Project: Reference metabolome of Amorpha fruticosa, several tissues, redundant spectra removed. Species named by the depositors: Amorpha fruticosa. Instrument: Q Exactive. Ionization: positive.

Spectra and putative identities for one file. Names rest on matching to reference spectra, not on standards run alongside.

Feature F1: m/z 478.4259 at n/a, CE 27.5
strong (>30%): 123.117 [C9H15+] 205.195 [C15H25+] 81.071 [C6H9+] 135.117 [C10H15+] 95.086 [C7H11+] 109.102 [C8H13+] 107.086 [C8H11+] 93.070 [C7H9+] 203.180 [C15H23+] 105.070 [C8H9+] 147.117 [C11H15+] 149.133 [C11H17+]
medium (5-30%): 119.086 [C9H11+] 69.071 [C5H9+] 121.102 [C9H13+] 67.055 [C5H7+] 133.101 [C10H13+] 259.098
Call: Ion C30H56NO3+, likely [M+NH4]+ of C30H52O3; structure open.
Ranked candidates for C30H52O3 [M+NH4]+: 0.16 Protopanaxadiol, CC(C)=CCCC(C)(O)C1CCC2(C)C1C(O)CC1C3(C)CCC(O)C(C)(C)C3CCC12C | 0.06 Cycloartane-3,24,25-triol, CC(CCC(O)C(C)(C)O)C1CCC2(C)C3CCC4C(C)(C)C(O)CCC45CC35CCC12C | 0.04 CC(=CCCC=C(C)CCC1C2(C)CCC(O2)C1(C)C)CCC=C(C)CCC(O)C(C)(C)O | 0.04 Panaxadiol, CC1(C)CCCC(C)(C2CCC3(C)C2C(O)CC2C4(C)CCC(O)C(C)(C)C4CCC23C)O1 | 0.70 something else

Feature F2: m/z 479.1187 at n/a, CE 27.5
strong (>30%): 317.065 [C16H13O7+]
medium (5-30%): 302.042 153.018 [C7H5O4+] 85.029 [C4H5O2+] 61.029 [C2H5O2+] 285.040 [C15H9O6+]
weak (<5%): 274.047 229.049 [C13H9O4+] 97.029 [C5H5O2+] 91.040 [C3H7O3+]
Call: Neutral formula C22H22O12 ([M+H]+); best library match Isorhamnetin-3-O-glucoside, SMILES COc1cc(-c2oc3cc(O)cc(O)c3c(=O)c2OC2OC(CO)C(O)C(O)C2O)ccc1O. A positional isomer or stereoisomer could give the same spectrum. Compound class: Phenylpropanoids and polyketides / Flavonoids.

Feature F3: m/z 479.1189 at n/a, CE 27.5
strong (>30%): 317.066 [C16H13O7+]
medium (5-30%): 302.043 [C15H10O7+•] 85.029 [C4H5O2+] 153.018 [C7H5O4+]
weak (<5%): 285.039 [C15H9O6+] 274.047 229.050 [C13H9O4+] 69.034 [C4H5O+] 97.029 [C5H5O2+]
Call: Level 2: Isorhamnetin-3-O-glucoside | C22H22O12 | [M+H]+ | COc1cc(-c2oc3cc(O)cc(O)c3c(=O)c2OC2OC(CO)C(O)C(O)C2O)ccc1O A positional isomer or stereoisomer could give the same spectrum. Class: Flavonoids.

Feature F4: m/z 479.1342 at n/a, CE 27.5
strong (>30%): 479.134 [C26H23O9+ precursor] 271.060 [C15H11O5+] 299.055 [C16H11O6+]
medium (5-30%): 301.071 [C16H13O6+] 256.037 [C14H8O5+•] 461.123 [C26H21O8+ (H2O lost)] 155.049 [C11H7O+] 300.063 239.034 183.045 [C12H7O2+]
weak (<5%): 211.039 [C13H7O3+] 449.123 [C25H21O8+ (CH2O lost)] 117.034 286.047 91.055 134.036 147.044 146.037
Call: Composition C26H23O9+; not identified further.

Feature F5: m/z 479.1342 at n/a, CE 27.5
strong (>30%): 271.060 [C15H11O5+] 479.134 [C26H23O9+ precursor] 461.124 [C26H21O8+ (H2O lost)] 299.055 [C16H11O6+]
medium (5-30%): 301.071 [C16H13O6+] 300.063 [C16H12O6+•] 256.037 [C14H8O5+•] 155.049 [C11H7O+] 449.123 [C25H21O8+ (CH2O lost)] 146.036 211.039 [C13H7O3+] 286.047 161.060 [C10H9O2+]
weak (<5%): 239.034 183.044 [C12H7O2+] 91.055 241.050 119.049
Call: Composition C26H23O9+; not identified further.

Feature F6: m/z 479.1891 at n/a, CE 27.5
strong (>30%): 479.189 [C22H32NaO10+ precursor]
medium (5-30%): 435.200 [C21H32NaO8+ (CO2 lost)] 393.189 [C19H30NaO7+ (C3H2O3 lost)] 289.053 [C9H14NaO9+]
weak (<5%): 231.136 [C13H20NaO2+] 85.029 [C4H5O2+] 245.063 [C8H14NaO7+] 127.040 [C6H7O3+] 69.071 [C5H9+] 203.053 [C6H12NaO6+] 259.132 [C14H20NaO3+] 69.034 [C4H5O+] 121.101 [C9H13+] 375.177 436.202 55.055 [C4H7+] 93.070 [C7H9+] 95.086 [C7H11+]
Call: Ion C22H32NaO10+, likely [M+Na]+ of C22H32O10; structure open.
Ranked candidates for C22H32O10 [M+Na]+: 0.10 CC1=CC(=O)CC(C)(C)C1C=CC(C)OC1OC(COC(=O)CC(=O)O)C(O)C(O)C1O (in silico) | 0.90 something else

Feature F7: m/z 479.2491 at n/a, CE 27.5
strong (>30%): 177.164 [C13H21+] 95.086 [C7H11+] 121.102 [C9H13+] 195.175 [C13H23O+] 317.066
medium (5-30%): 85.029 [C4H5O2+] 107.086 [C8H11+] 81.071 [C6H9+] 93.070 [C7H9+] 231.196 [C13H27O3+] 109.102 [C8H13+] 127.039 [C6H7O3+] 213.186 [C13H25O2+] 97.029 [C5H5O2+] 69.034 [C4H5O+] 135.117 [C10H15+] 87.008 [C3H3O3+] 105.019 [C3H5O4+]
Call: Ion C22H39O11+, likely [M+H]+ of C22H38O11; structure open.

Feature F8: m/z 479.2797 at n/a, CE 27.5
strong (>30%): 205.050 [C11H9O4+] 145.101 [C11H13+] 261.112 [C15H17O4+] 119.086 [C9H11+] 203.034 [C11H7O4+] 105.070 [C8H9+] 479.278 [C30H39O5+ precursor]
medium (5-30%): 175.039 [C10H7O3+] 461.268 [C30H37O4+ (H2O lost)] 201.164 [C15H21+] 91.055 [C7H7+] 159.117 [C12H15+] 259.096 [C15H15O4+] 109.102 [C8H13+] 67.055 [C5H7+] 131.086 [C10H11+] 117.070 [C9H9+] 307.282
Call: Ion formula probably C30H39O5+.

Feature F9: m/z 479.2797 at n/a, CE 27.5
strong (>30%): 203.180 [C15H23+] 461.269 [C30H37O4+ (H2O lost)] 95.086 [C7H11+]
medium (5-30%): 147.117 [C11H15+] 81.071 [C6H9+] 109.102 [C8H13+] 119.086 [C9H11+] 257.081 [C15H13O4+] 105.070 [C8H9+] 123.117 [C9H15+] 107.086 [C8H11+] 259.097 [C15H15O4+] 121.102 [C9H13+] 67.055 [C5H7+] 133.101 [C10H13+] 479.279 [C30H39O5+ precursor] 93.070 [C7H9+] 229.086 [C14H13O3+]
Call: Ion formula probably C30H39O5+.

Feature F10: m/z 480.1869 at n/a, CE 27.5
strong (>30%): 105.070 [C8H9+] 215.107 [C14H15O2+] 137.060 [C8H9O2+]
medium (5-30%): 85.029 [C4H5O2+] 127.039 [C6H7O3+] 239.107 [C16H15O2+] 257.117 [C16H17O3+] 145.050 [C6H9O4+] 97.029 [C5H5O2+] 91.055 [C7H7+] 87.008 [C3H3O3+] 69.034 [C4H5O+] 281.117 [C18H17O3+] 109.029 [C6H5O2+] 159.029 [C6H7O5+] 105.019 [C3H5O4+] 323.128 [C20H19O4+] 81.034 [C5H5O+]
Call: Ion C23H30NO10+, likely [M+NH4]+ of C23H26O10; structure open. Likely class: Stilbenes.
Ranked candidates for C23H26O10 [M+NH4]+: 0.20 O=C(O)CC(=O)OCC1OC(Oc2cc(O)cc(CCc3ccccc3)c2)C(O)C(O)C1O (in silico) | 0.80 something else

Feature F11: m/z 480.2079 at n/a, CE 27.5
strong (>30%): 137.060 [C8H9O2+] 197.118 [C11H17O3+] 179.107 [C11H15O2+]
medium (5-30%): 81.071 [C6H9+] 125.060 [C7H9O2+] 127.039 [C6H7O3+] 147.044 [C9H7O2+] 85.029 [C4H5O2+] 109.065 [C7H9O+]
weak (<5%): 161.097 [C11H13O+] 97.029 [C5H5O2+] 137.096 [C9H13O+] 69.034 55.019 133.101 81.034 79.055
Call: Ion C20H34NO12+, likely [M+NH4]+ of C20H30O12; structure open.

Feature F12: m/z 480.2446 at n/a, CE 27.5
strong (>30%): 105.070 [C8H9+] 215.107 [C14H15O2+] 137.060 [C8H9O2+] 85.029 [C4H5O2+] 69.034 [C4H5O+] 97.029 [C5H5O2+] 115.039 [C5H7O3+]
medium (5-30%): 133.050 [C5H9O4+] 87.045 [C4H7O2+] 123.117 [C9H15+] 69.071 [C5H9+] 127.039 [C6H7O3+] 151.112 [C10H15O+] 257.117 [C16H17O3+] 57.035 [C3H5O+] 145.050 [C6H9O4+] 239.107 [C16H15O2+] 69.996
Call: Ion C21H38NO11+, likely [M+NH4]+ of C21H34O11; structure open.

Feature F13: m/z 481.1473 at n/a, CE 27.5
strong (>30%): 481.147 [C24H26NaO9+ precursor]
medium (5-30%): 450.129 [C23H23NaO8+•] 269.079 [C14H14NaO4+] 435.106 [C22H20NaO8+ (C2H6O lost)] 248.065 [C11H13NaO5+•] 211.037 [C11H8NaO3+] 230.055 [C11H11NaO4+•]
weak (<5%): 233.042 [C10H10NaO5+] 215.031 [C10H8NaO4+] 267.063 [C14H12NaO4+] 297.073 [C15H14NaO5+] 203.032 [C9H8NaO4+] 433.127 [C23H22NaO7+ (CH4O2 lost)] 419.111 [C22H20NaO7+ (C2H6O2 lost)] 451.135 225.053 [C12H10NaO3+] 227.031 [C11H8NaO4+] 390.107
Call: Ion C24H26NaO9+, likely [M+Na]+ of C24H26O9; structure open.

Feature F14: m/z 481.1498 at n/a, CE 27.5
strong (>30%): 203.070 [C12H11O3+]
medium (5-30%): 219.065 [C12H11O4+] 243.102 [C15H15O3+] 481.148 [C26H25O9+ precursor] 75.045 [C3H7O2+] 174.068 [C11H10O2+•] 99.045 [C5H7O2+] 175.076 [C11H11O2+] 233.081 [C13H13O4+] 147.081 [C10H11O+] 251.092 [C13H15O5+] 435.144 [C25H23O7+ (CH2O2 lost)] 161.023 [C9H5O3+] 159.044 [C10H7O2+] 189.091 [C12H13O2+]
weak (<5%): 91.055 [C7H7+] 160.052 215.070 [C13H11O3+]
Call: Level 4: C26H25O9+.

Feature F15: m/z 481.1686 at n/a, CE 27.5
strong (>30%): 481.168 [C21H30NaO11+ precursor]
medium (5-30%): 289.053 [C9H14NaO9+]
weak (<5%): 317.084 [C11H18NaO9+] 349.127 [C16H22NaO7+] 215.053 [C7H12NaO6+] 137.060 [C8H9O2+] 95.086 [C7H11+] 186.064 81.070 [C6H9+] 173.042 [C5H10NaO5+] 229.069 [C8H14NaO6+] 245.065 109.101 [C8H13+] 67.055 [C5H7+] 85.030 119.086 [C9H11+]
Call: Ion C21H30NaO11+, likely [M+Na]+ of C21H30O11; structure open.
Ranked candidates for C21H30O11 [M+Na]+: 0.06 2-Methoxy-4-allylphenyl 6-O-apio-furanosyl-glucopyranoside, C=CCc1ccc(OC2OC(COC3OCC(O)(CO)C3O)C(O)C(O)C2O)c(OC)c1 | 0.06 Gein, C=CCc1ccc(OC2OC(COC3OCC(O)C(O)C3O)C(O)C(O)C2O)c(OC)c1 | 0.04 Eugenol O-[a-Arabinofuranosyl-(1->6)-b-glucopyranoside], C=CCc1ccc(OC2OC(COC3OC(CO)C(O)C3O)C(O)C(O)C2O)c(OC)c1 | 0.84 something else

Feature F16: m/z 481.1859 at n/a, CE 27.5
strong (>30%): 481.186 [C27H29O8+ precursor] 151.039 [C8H7O3+]
medium (5-30%): 453.191 [C26H29O7+ (CO lost)] 435.181 [C26H27O6+ (CH2O2 lost)] 375.159 [C24H23O4+] 267.102 [C17H15O3+] 405.170 [C25H25O5+ (C2H4O3 lost)] 377.176 [C24H25O4+] 83.050 [C5H7O+] 293.081 [C18H13O4+] 403.153
weak (<5%): 293.117 [C19H17O3+] 189.055 [C11H9O3+] 203.070 [C12H11O3+] 199.112 [C14H15O+] 207.065 [C11H11O4+] 421.165 [C25H25O6+ (C2H4O2 lost)] 81.071 [C6H9+]
Call: Formula only (level 4): ion C27H29O8+; adduct uncertain.

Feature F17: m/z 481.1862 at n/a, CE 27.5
strong (>30%): 203.070 [C12H11O3+] 219.102 [C13H15O3+] 176.083 [C11H12O2+•] 192.078 [C11H12O3+•]
medium (5-30%): 145.065 [C10H9O+] 191.070 [C11H11O3+] 175.076 [C11H11O2+] 411.143 [C23H23O7+ (C4H6O lost)] 159.081 [C11H11O+] 144.057 [C10H8O+•] 201.091 [C13H13O2+] 367.155 [C22H23O5+] 147.081 [C10H11O+] 161.060 [C10H9O2+] 158.073 173.096 [C12H13O+] 243.102 [C15H15O3+] 407.148
Call: Formula only (level 4): ion C27H29O8+; adduct uncertain.

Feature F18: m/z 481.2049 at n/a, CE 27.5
strong (>30%): 289.053 [C9H14NaO9+]
medium (5-30%): 481.205 [C22H34NaO10+ precursor] 133.101 [C10H13+] 245.063 [C8H14NaO7+]
weak (<5%): 105.070 [C8H9+] 107.086 [C8H11+] 119.086 [C9H11+] 95.086 135.117
Call: Ion C22H34NaO10+, likely [M+Na]+ of C22H34O10; structure open.

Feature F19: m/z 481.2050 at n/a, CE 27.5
strong (>30%): 481.205 [C22H34NaO10+ precursor]
medium (5-30%): 437.215 [C21H34NaO8+ (CO2 lost)] 395.204 [C19H32NaO7+ (C3H2O3 lost)]
weak (<5%): 233.151 [C13H22NaO2+] 261.147 [C14H22NaO3+] 81.071 [C6H9+] 67.055 [C5H7+] 97.066 [C6H9O+] 105.070 [C8H9+] 137.059 [C8H9O2+] 181.050 [C9H9O4+] 79.055 95.087 98.976 119.087 137.024 438.220 69.071
Call: Ion C22H34NaO10+, likely [M+Na]+ of C22H34O10; structure open.

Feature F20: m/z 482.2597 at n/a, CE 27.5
strong (>30%): 129.128 [C8H17O+] 111.117 [C8H15+] 85.029 [C4H5O2+] 69.071 [C5H9+] 127.039 [C6H7O3+] 105.019 [C3H5O4+]
medium (5-30%): 89.060 [C4H9O2+] 97.029 [C5H5O2+] 87.008 [C3H3O3+] 145.050 [C6H9O4+] 109.029 [C6H5O2+] 69.034 [C4H5O+] 199.170 [C12H23O2+] 81.034 [C5H5O+] 217.179 159.029 [C6H7O5+] 73.066 [C4H9O+] 71.086 [C5H11+]
Call: Ion C21H40NO11+, likely [M+NH4]+ of C21H36O11; structure open.

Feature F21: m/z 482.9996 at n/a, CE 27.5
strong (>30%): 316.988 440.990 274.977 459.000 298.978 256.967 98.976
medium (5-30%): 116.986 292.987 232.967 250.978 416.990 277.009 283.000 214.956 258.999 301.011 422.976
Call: No confident match or formula.

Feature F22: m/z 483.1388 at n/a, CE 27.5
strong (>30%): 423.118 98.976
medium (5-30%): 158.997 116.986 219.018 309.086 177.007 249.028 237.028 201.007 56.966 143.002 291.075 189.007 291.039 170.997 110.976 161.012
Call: No annotation.

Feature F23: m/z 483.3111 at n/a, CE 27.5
strong (>30%): 95.086 [C7H11+] 105.070 [C8H9+] 119.086 [C9H11+] 107.086 [C8H11+] 93.071 [C7H9+] 81.071 [C6H9+] 145.101 [C11H13+] 133.101 [C10H13+] 109.102 [C8H13+] 159.117 [C12H15+] 121.102 [C9H13+] 147.117 [C11H15+] 131.086 [C10H11+] 79.055 [C6H7+] 171.117 [C13H15+] 67.055 [C5H7+] 91.055 [C7H7+] 483.313 [C30H43O5+ precursor]
Call: Composition C30H43O5+; not identified further.

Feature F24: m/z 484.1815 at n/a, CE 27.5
strong (>30%): 177.055 [C10H9O3+] 146.081 [C6H12NO3+] 145.029 [C9H5O2+]
medium (5-30%): 100.076 [C5H10NO+] 82.066 [C5H8N+] 117.034 [C8H5O+] 89.039 [C7H5+] 149.060 [C9H9O2+]
weak (<5%): 484.186 [C22H30NO11+ precursor] 81.034 [C5H5O+] 321.097 [C16H17O7+] 128.071 339.107
Call: Ion C22H30NO11+, likely [M+H]+ of C22H29NO11; structure open.

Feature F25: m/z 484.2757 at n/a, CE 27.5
strong (>30%): 99.081 [C6H11O+] 173.154 [C10H21O2+] 71.086 [C5H11+]
medium (5-30%): 85.029 [C4H5O2+] 73.029 [C3H5O2+] 97.029 [C5H5O2+] 69.034 [C4H5O+] 129.128 [C8H17O+] 145.050 [C6H9O4+] 115.039 [C5H7O3+] 127.039 [C6H7O3+] 133.049 [C5H9O4+]
weak (<5%): 57.034 [C3H5O+] 69.071 [C5H9+] 61.029 55.019
Call: Ion C21H42NO11+, likely [M+NH4]+ of C21H38O11; structure open. Likely class: Fatty Acyls.

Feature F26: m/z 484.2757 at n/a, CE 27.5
strong (>30%): 99.081 [C6H11O+] 173.154 [C10H21O2+] 71.086 [C5H11+]
medium (5-30%): 73.029 [C3H5O2+] 85.029 [C4H5O2+] 97.029 [C5H5O2+] 69.034 [C4H5O+] 115.039 [C5H7O3+] 129.128 [C8H17O+] 57.034 [C3H5O+] 133.050 [C5H9O4+]
weak (<5%): 145.050 [C6H9O4+] 69.071 [C5H9+] 127.039 [C6H7O3+] 87.045 102.056 109.102
Call: Ion C21H42NO11+, likely [M+NH4]+ of C21H38O11; structure open. Likely class: Fatty Acyls.

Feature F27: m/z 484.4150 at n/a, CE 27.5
strong (>30%): 466.405 [C32H52NO+ (H2O lost)] 283.264 [C18H35O2+] 228.233 [C14H30NO+] 81.071 [C6H9+] 93.071 [C7H9+] 70.066 [C4H8N+] 69.071 [C5H9+] 88.076 [C4H10NO+] 200.202 [C12H26NO+] 107.086 [C8H11+] 311.294 [C20H39O2+] 95.086 [C7H11+] 57.071 [C4H9+]
medium (5-30%): 109.102 [C8H13+] 102.092 [C5H12NO+] 67.055 [C5H7+] 91.055 [C7H7+] 105.070 [C8H9+]
Call: Composition C32H54NO2+; not identified further.

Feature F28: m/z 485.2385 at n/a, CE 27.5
strong (>30%): 219.174 [C15H23O+] 135.117 [C10H15+]
medium (5-30%): 109.102 [C8H13+] 93.070 [C7H9+] 107.086 [C8H11+] 69.034 [C4H5O+] 121.101 [C9H13+] 163.112 [C11H15O+] 135.081 [C9H11O+] 81.071 [C6H9+] 85.029 [C4H5O2+] 111.081 [C7H11O+] 127.039 [C6H7O3+] 67.055 [C5H7+] 95.086 [C7H11+] 137.096 [C9H13O+] 177.164 [C13H21+] 123.117 [C9H15+]
Call: Composition C24H37O10+; not identified further.

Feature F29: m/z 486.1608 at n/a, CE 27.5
strong (>30%): 354.118 [C16H20NO8+] 174.055 [C10H8NO2+] 192.066 [C10H10NO3+]
medium (5-30%): 486.160 [C21H28NO12+ precursor] 69.034 [C4H5O+] 85.029 [C4H5O2+] 146.060 [C9H8NO+] 73.029 [C3H5O2+] 57.034 [C3H5O+] 97.029 [C5H5O2+] 87.045 [C4H7O2+]
weak (<5%): 118.065 [C8H8N+] 115.039 [C5H7O3+] 122.060 [C7H8NO+]
Call: Composition C21H28NO12+; not identified further.
